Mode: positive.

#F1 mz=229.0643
95.0492	0.01
100.1123	0.03
104.0496	0.02
106.0652	0.02
132.0682	0.07 "C8H8N2+•"
138.0009	0.13 "C6H4NOS+ (loss of C3H9NO2)"
147.0917	0.58 "C9H11N2+ (loss of H2O3S)"
151.1233	0.02
162.0785	0.01
163.0867	0.41 "C9H11N2O+ (loss of H2O2S)"
169.1338	0.07
211.0537	0.47 "C9H11N2O2S+ (loss of H2O)"
223.9019	0.01
229.0644	1.00 "C9H13N2O3S+ (precursor)"
Annotation?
Ion C9H13N2O3S+, likely [M+H]+ of C9H12N2O3S; structure open. Elutes at 0.5 min.

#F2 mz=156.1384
81.0701	0.01
82.0735	0.01
83.0494	0.19 "C5H7O+ (loss of C4H11N)"
83.0858	0.12 "C6H11+ (loss of C3H7NO)"
96.0527	0.01
96.0808	0.01
99.0917	0.03
100.0755	0.01 "C5H10NO+ (loss of C4H8)"
100.0890	0.01
100.0948	0.03
110.0606	0.01
110.0680	0.01
111.0438	0.02
112.0473	0.01
112.0759	0.01 "C6H10NO+ (loss of C3H8)"
138.0547	0.02
138.0642	0.01
138.0914	0.01
138.1021	0.01
139.1120	0.01 "C9H15O+ (loss of NH3)"
156.1385	1.00 "C9H18NO+ (precursor)"
Identity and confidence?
Composition C9H18NO+; not identified further. May be an in-source fragment. Elutes at 0.5 min.

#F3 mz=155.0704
79.0545	0.20 "C6H7+ (loss of C2H4O3)"
81.0337	0.10 "C5H5O+ (loss of C3H6O2)"
81.0701	0.72 "C6H9+ (loss of C2H2O3)"
83.0493	0.28 "C5H7O+ (loss of C3H4O2)"
84.0446	0.10
85.0285	0.03
85.0649	0.05 "C5H9O+ (loss of C3H2O2)"
91.0543	0.12 "C7H7+ (loss of CH2O2 + H2O)"
93.0699	0.04 "C7H9+ (loss of CH2O3)"
95.0492	0.20 "C6H7O+ (loss of C2H4O2)"
99.0441	0.06 "C5H7O2+ (loss of C3H4O)"
99.0917	0.21
109.0649	0.44 "C7H9O+ (loss of CH2O2)"
111.0441	1.00 "C6H7O2+ (loss of C2H4O)"
113.0597	0.04
113.9638	0.05
119.0492	0.09 "C8H7O+ (loss of 2 H2O)"
127.0753	0.09 "C7H11O2+ (loss of CO)"
129.0547	0.08 "C6H9O3+ (loss of C2H2)"
131.9744	0.02
137.0598	0.39 "C8H9O2+ (loss of H2O)"
155.0704	0.23 "C8H11O3+ (precursor)"
Annotation?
Composition C8H11O3+; not identified further. Elutes at 0.6 min.

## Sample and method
Sample origin: Marinobacter
MS platform: Q Exactive
Preparation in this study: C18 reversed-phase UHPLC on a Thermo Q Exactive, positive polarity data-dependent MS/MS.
Treatment: iron 3 mM
Study: Bacterial inhibitory zone exp 20190118
Accession: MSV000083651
